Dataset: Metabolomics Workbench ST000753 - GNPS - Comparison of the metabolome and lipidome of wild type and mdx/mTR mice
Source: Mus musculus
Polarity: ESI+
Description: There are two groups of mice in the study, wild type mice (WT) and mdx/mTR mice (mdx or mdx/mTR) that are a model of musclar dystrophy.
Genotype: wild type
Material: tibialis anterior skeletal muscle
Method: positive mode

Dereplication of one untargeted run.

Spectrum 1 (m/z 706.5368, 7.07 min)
mz: 184.0733 int: 16 ion: C5H15NO4P+
mz: 361.2735 int: 2 ion: C23H37O3+
mz: 385.2701 int: 2 ion: C18H42O6P+
mz: 565.5172 int: 25 ion: C36H69O4+
mz: 671.4816 int: 1
mz: 671.5017 int: 1
mz: 689.5264 int: 2
mz: 706.5386 int: 100 ion: C38H77NO8P+ (precursor)
Call: The ion is C38H77NO8P+. Class: Glycerophospholipids. Estimated probability 0.98.

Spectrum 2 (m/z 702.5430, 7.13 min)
mz: 279.2678 int: 2 ion: C19H35O+
mz: 313.2730 int: 61 ion: C19H37O3+
mz: 339.2887 int: 56 ion: C21H39O3+
mz: 364.2602 int: 28 ion: C18H39NO4P+
mz: 390.2760 int: 40 ion: C20H41NO4P+
mz: 436.2802 int: 5 ion: C21H43NO6P+
mz: 462.2946 int: 5 ion: C23H45NO6P+
mz: 561.5224 int: 39 ion: C37H69O3+
mz: 684.5298 int: 5 ion: C39H75NO6P+
mz: 702.5397 int: 100 ion: C39H77NO7P+ (precursor)
Call: C39H77NO7P+; most likely C39H76NO7P as [M+H]+. No structure assigned. Class: Glycerophospholipids. Estimated probability 0.99.

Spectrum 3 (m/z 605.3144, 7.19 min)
mz: 215.1422 int: 4 ion: C15H19O+
mz: 223.0513 int: 7 ion: C11H12O3P+
mz: 271.2058 int: 9 ion: C19H27O+
mz: 279.1147 int: 23
mz: 297.1252 int: 4
mz: 335.1772 int: 19 ion: C19H28O3P+
mz: 343.0867 int: 3
mz: 493.1867 int: 3
mz: 549.2500 int: 5
mz: 605.3144 int: 100 ion: C33H51O6P2+ (precursor)
Call: Level 3: C33H50O6P2 | [M+H]+ | Bis (2,4-di-tert-butylphenyl) pentaerythritol diphosphite or isomer | CC(C)(C)c1ccc(OP2OCC3(CO2)COP(Oc2ccc(C(C)(C)C)cc2C(C)(C)C)OC3)c(C(C)(C)C)c1

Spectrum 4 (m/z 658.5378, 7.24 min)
mz: 287.2361 int: 5 ion: C20H31O+
mz: 311.2547 int: 5
mz: 313.2726 int: 12 ion: C19H37O3+
mz: 337.2722 int: 31 ion: C21H37O3+
mz: 339.2892 int: 36 ion: C21H39O3+
mz: 359.2574 int: 6 ion: C23H35O3+
mz: 361.2731 int: 6 ion: C23H37O3+
mz: 623.5022 int: 19 ion: C41H67O4+
mz: 641.5101 int: 37 ion: C41H69O5+
mz: 658.5392 int: 100 ion: C41H72NO5+ (precursor)
Call: [M+NH4]+ of DG 38:6, C41H68O5 (rule-based lipid annotation). Only the total of carbons and double bonds is known.

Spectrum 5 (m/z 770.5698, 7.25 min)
mz: 184.0729 int: 16 ion: C5H15NO4P+
mz: 341.3053 int: 2
mz: 629.5502 int: 100 ion: C41H73O4+
Call: The ion is C43H81NO8P+. Class: Glycerophospholipids. Estimated probability 1.00.

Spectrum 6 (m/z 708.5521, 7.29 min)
mz: 184.0701 int: 2
mz: 293.2252 int: 3 ion: C22H29+
mz: 311.2400 int: 5
mz: 363.2867 int: 41 ion: C23H39O3+
mz: 365.3035 int: 2 ion: C23H41O3+
mz: 385.2730 int: 9 ion: C25H37O3+
mz: 667.2375 int: 7
mz: 673.5198 int: 7 ion: C45H69O4+
mz: 691.5258 int: 15 ion: C45H71O5+
mz: 708.5493 int: 100 ion: C45H74NO5+ (precursor)
Call: Lipid: DG 20:3_22:6 (C45H70O5, [M+NH4]+).

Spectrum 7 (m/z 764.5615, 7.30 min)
mz: 124.9994 int: 4 ion: C2H6O4P+
mz: 184.0726 int: 100 ion: C5H15NO4P+
mz: 185.0756 int: 49
mz: 186.0773 int: 23
mz: 579.5291 int: 5
mz: 623.5007 int: 13
mz: 762.1633 int: 9
Call: [M+H]+ of PC O-36:6, C44H78NO7P (rule-based lipid annotation).

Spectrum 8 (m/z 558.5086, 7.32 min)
mz: 285.2419 int: 58 ion: C17H33O3+
mz: 313.2731 int: 64 ion: C19H37O3+
mz: 523.4707 int: 100 ion: C33H63O4+
mz: 541.4791 int: 10 ion: C33H65O5+
mz: 558.5075 int: 31 ion: C33H68NO5+ (precursor)
Call: diacylglycerol; DG 14:0_16:0; C33H64O5; [M+NH4]+.

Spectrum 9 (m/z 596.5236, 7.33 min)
mz: 263.2352 int: 5 ion: C18H31O+
mz: 299.2591 int: 36 ion: C18H35O3+
mz: 313.2723 int: 24 ion: C19H37O3+
mz: 323.2559 int: 14 ion: C20H35O3+
mz: 325.2722 int: 7 ion: C20H37O3+
mz: 337.2713 int: 28 ion: C21H37O3+
mz: 533.4625 int: 11
mz: 561.4867 int: 100 ion: C36H65O4+
mz: 579.4958 int: 9 ion: C36H67O5+
mz: 596.5246 int: 54 ion: C36H70NO5+ (precursor)
Call: Fragments are those of a diacylglycerol. Mass fits DG 33:2, C36H66O5, as [M+NH4]+.

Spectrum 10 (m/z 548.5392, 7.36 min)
mz: 252.2689 int: 7 ion: C17H34N+
mz: 264.2684 int: 64 ion: C18H34N+
mz: 282.2779 int: 10 ion: C18H36NO+
mz: 284.2950 int: 2
mz: 518.5284 int: 3
mz: 530.5266 int: 10 ion: C36H68NO+
mz: 548.5394 int: 100 ion: C36H70NO2+ (precursor)
Call: The ion is C36H70NO2+. Class: Sphingolipids. Estimated probability 1.00.

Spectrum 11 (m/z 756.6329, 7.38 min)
mz: 184.0729 int: 12 ion: C9H12O4+•
mz: 264.2680 int: 23 ion: C18H34N+
mz: 558.5576 int: 11 ion: C38H72NO+
mz: 576.5695 int: 39 ion: C38H74NO2+
mz: 594.5793 int: 6 ion: C38H76NO3+
mz: 614.5613 int: 6
mz: 615.5616 int: 29
mz: 697.4719 int: 5
mz: 738.6205 int: 100 ion: C44H84NO7+
mz: 739.5869 int: 18
Call: C44H86NO8+; most likely C44H85NO8 as [M+H]+. No structure assigned. Class: Sphingolipids. Estimated probability 0.97.

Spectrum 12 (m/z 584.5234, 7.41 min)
mz: 285.2423 int: 32 ion: C17H33O3+
mz: 311.2583 int: 43 ion: C19H35O3+
mz: 313.2740 int: 52 ion: C19H37O3+
mz: 339.2897 int: 31 ion: C21H39O3+
mz: 549.4871 int: 100 ion: C35H65O4+
mz: 567.4980 int: 11 ion: C35H67O5+
mz: 584.5239 int: 29 ion: C35H70NO5+ (precursor)
Call: Fragments are those of a diacylglycerol. Mass fits DG 32:1, C35H66O5, as [M+NH4]+. Sum composition; the individual chains are not resolved.

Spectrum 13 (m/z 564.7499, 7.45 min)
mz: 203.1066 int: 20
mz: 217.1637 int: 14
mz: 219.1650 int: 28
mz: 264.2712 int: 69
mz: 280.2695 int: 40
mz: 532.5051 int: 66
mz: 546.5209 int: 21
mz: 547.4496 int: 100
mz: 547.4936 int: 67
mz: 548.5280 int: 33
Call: Not annotated.

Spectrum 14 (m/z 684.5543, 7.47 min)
mz: 227.1801 int: 2
mz: 293.2264 int: 8 ion: C22H29+
mz: 311.2385 int: 13
mz: 339.2900 int: 100 ion: C21H39O3+
mz: 385.2746 int: 22 ion: C25H37O3+
mz: 649.5175 int: 13 ion: C43H69O4+
mz: 667.5316 int: 25 ion: C43H71O5+
mz: 684.5556 int: 58 ion: C43H74NO5+ (precursor)
Call: diacylglycerol; DG 18:1_22:6; C43H70O5; [M+NH4]+. Double-bond positions are not determined.

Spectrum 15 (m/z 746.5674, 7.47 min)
mz: 184.0725 int: 12 ion: C5H15NO4P+
mz: 605.5483 int: 100 ion: C39H73O4+
Call: The ion is C41H81NO8P+. Class: Glycerophospholipids. Estimated probability 1.00.

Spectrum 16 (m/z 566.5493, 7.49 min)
mz: 252.2681 int: 5 ion: C17H34N+
mz: 264.2685 int: 61 ion: C18H34N+
mz: 282.2780 int: 9 ion: C18H36NO+
mz: 518.5305 int: 3
mz: 530.5272 int: 12 ion: C36H68NO+
mz: 548.5394 int: 100 ion: C36H70NO2+
mz: 566.5500 int: 26 ion: C36H72NO3+ (precursor)
Call: Level 3: Cer 18:1;O2/18:0 | C36H71NO3 | [M+H]+. Double-bond positions are not determined.

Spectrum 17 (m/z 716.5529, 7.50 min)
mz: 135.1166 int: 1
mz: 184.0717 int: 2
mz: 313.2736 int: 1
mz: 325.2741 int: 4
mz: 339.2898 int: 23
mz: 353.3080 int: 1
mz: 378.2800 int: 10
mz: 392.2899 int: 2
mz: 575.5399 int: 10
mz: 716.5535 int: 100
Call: No confident match or formula.

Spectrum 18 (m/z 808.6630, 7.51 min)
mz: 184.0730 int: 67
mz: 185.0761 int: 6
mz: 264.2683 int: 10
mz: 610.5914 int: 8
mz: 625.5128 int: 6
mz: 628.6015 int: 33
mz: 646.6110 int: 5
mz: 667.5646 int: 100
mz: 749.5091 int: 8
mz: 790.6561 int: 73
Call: No confident match or formula.

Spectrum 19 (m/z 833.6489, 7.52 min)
mz: 184.0728 int: 100
mz: 185.0749 int: 22
mz: 186.0804 int: 7
mz: 605.5547 int: 4
mz: 650.5185 int: 7
mz: 650.5848 int: 33
mz: 774.5098 int: 23
mz: 774.5734 int: 61 ion: C44H82NNaO6P+
mz: 775.6000 int: 11 ion: C45H85NaO6P+
mz: 830.9979 int: 5
Call: The ion is C47H91N2NaO6P+. Estimated probability 0.97.

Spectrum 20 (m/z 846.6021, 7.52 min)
mz: 184.0727 int: 8 ion: C5H15NO4P+
mz: 661.6110 int: 15 ion: C43H81O4+
mz: 705.5804 int: 72 ion: C47H77O4+
mz: 788.6154 int: 79
mz: 846.6044 int: 100 ion: C49H85NO8P+ (precursor)
Call: Precursor ion composition C49H85NO8P+; no structure assigned.

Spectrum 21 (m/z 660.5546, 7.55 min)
mz: 173.1323 int: 3
mz: 201.1633 int: 5 ion: C15H21+
mz: 215.1786 int: 4 ion: C16H23+
mz: 295.2420 int: 10 ion: C22H31+
mz: 313.2706 int: 100
mz: 339.2903 int: 11 ion: C21H39O3+
mz: 387.2897 int: 69 ion: C25H39O3+
mz: 625.5183 int: 41 ion: C41H69O4+
mz: 643.5283 int: 71 ion: C41H71O5+
mz: 660.5548 int: 55 ion: C41H74NO5+ (precursor)
Call: Level 3: DG 16:0_22:5 | C41H70O5 | [M+NH4]+.

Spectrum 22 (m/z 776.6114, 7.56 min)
mz: 184.0732 int: 15 ion: C5H15NO4P+
mz: 313.2721 int: 1 ion: C19H37O3+
mz: 341.3074 int: 1
mz: 385.2732 int: 11
mz: 392.2923 int: 6
mz: 579.5358 int: 3 ion: C37H71O4+
mz: 607.3990 int: 1
mz: 635.5389 int: 5 ion: C36H76O6P+
mz: 663.4521 int: 3
mz: 776.6111 int: 100 ion: C43H87NO8P+ (precursor)
Call: phosphatidylcholine; PC 35:0; C43H86NO8P; [M+H]+.

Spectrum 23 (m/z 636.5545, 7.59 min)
mz: 263.2385 int: 3
mz: 337.2737 int: 60 ion: C21H37O3+
mz: 339.2891 int: 69 ion: C21H39O3+
mz: 601.5186 int: 100 ion: C39H69O4+
mz: 619.5292 int: 31 ion: C39H71O5+
mz: 636.5555 int: 61 ion: C39H74NO5+ (precursor)
Call: Fragments are those of a diacylglycerol. Mass fits DG 18:1_18:2, C39H70O5, as [M+NH4]+. Double-bond positions are not determined.

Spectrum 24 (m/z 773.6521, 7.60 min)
mz: 111.0919 int: 2 ion: C6H11N2+
mz: 184.0728 int: 26 ion: C5H15NO4P+
mz: 631.5580 int: 1
mz: 632.5675 int: 16
mz: 755.6395 int: 1 ion: C44H88N2O5P+
mz: 773.6503 int: 100 ion: C44H90N2O6P+ (precursor)
Call: Fragments are those of a sphingomyelin. Mass fits SM 39:1;O2, C44H89N2O6P, as [M+H]+.

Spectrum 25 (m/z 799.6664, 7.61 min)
mz: 184.0728 int: 23 ion: C5H15NO4P+
mz: 657.5704 int: 1
mz: 658.5828 int: 11
mz: 740.5255 int: 1
mz: 781.6531 int: 1 ion: C46H90N2O5P+
mz: 797.0967 int: 1
mz: 799.6653 int: 100 ion: C46H92N2O6P+ (precursor)
Call: Fragments are those of a sphingomyelin. Mass fits SM 41:2;O2, C46H91N2O6P, as [M+H]+.

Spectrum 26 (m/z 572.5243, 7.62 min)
mz: 285.2441 int: 5
mz: 299.2569 int: 46 ion: C18H35O3+
mz: 313.2724 int: 49 ion: C19H37O3+
mz: 327.2898 int: 4
mz: 537.4853 int: 100 ion: C34H65O4+
mz: 555.4946 int: 9 ion: C34H67O5+
mz: 572.5215 int: 30 ion: C34H70NO5+ (precursor)
Call: Lipid: DG 15:0_16:0 (C34H66O5, [M+NH4]+). Branching and the place of the chain on the backbone are not determined.

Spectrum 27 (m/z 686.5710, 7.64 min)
mz: 201.1622 int: 4
mz: 215.1789 int: 4 ion: C16H23+
mz: 265.2522 int: 3
mz: 295.2408 int: 8 ion: C22H31+
mz: 313.2530 int: 21 ion: C22H33O+
mz: 339.2896 int: 78 ion: C21H39O3+
mz: 387.2898 int: 59 ion: C25H39O3+
mz: 651.5333 int: 35 ion: C43H71O4+
mz: 669.5447 int: 84 ion: C43H73O5+
mz: 686.5703 int: 100 ion: C43H76NO5+ (precursor)
Call: diacylglycerol; DG 18:1_22:5; C43H72O5; [M+NH4]+.

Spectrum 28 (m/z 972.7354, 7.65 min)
mz: 264.2678 int: 10 ion: C18H34N+
mz: 612.6138 int: 6
mz: 630.6209 int: 61 ion: C42H80NO2+
mz: 648.6204 int: 5
mz: 648.6429 int: 5
mz: 663.4563 int: 3
mz: 694.5437 int: 4
mz: 810.6714 int: 4
mz: 954.7263 int: 64 ion: C54H100NO12+
mz: 972.7279 int: 100 ion: C54H102NO13+ (precursor)
Call: Tentative: Hex2Cer 18:1;O2/24:1 (C54H101NO13, [M+H]+). (dihexosylceramide)

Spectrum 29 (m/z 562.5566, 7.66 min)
mz: 252.2703 int: 4
mz: 264.2692 int: 42 ion: C18H34N+
mz: 278.2879 int: 2
mz: 282.2793 int: 6 ion: C18H36NO+
mz: 292.2990 int: 3 ion: C20H38N+
mz: 298.3179 int: 1
mz: 532.5455 int: 3 ion: C36H70NO+
mz: 544.5433 int: 10 ion: C37H70NO+
mz: 560.7474 int: 1
mz: 562.5547 int: 100 ion: C37H72NO2+ (precursor)
Call: The ion is C37H72NO2+. Class: Sphingolipids. Estimated probability 1.00.

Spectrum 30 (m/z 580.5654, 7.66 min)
mz: 252.2684 int: 4 ion: C17H34N+
mz: 264.2682 int: 49 ion: C18H34N+
mz: 282.2786 int: 7 ion: C18H36NO+
mz: 532.5427 int: 2
mz: 544.5453 int: 9 ion: C37H70NO+
mz: 562.5552 int: 100 ion: C37H72NO2+
mz: 580.5642 int: 30 ion: C37H74NO3+ (precursor)
Call: Lipid: Cer 18:1;O2/19:0 (C37H73NO3, [M+H]+).
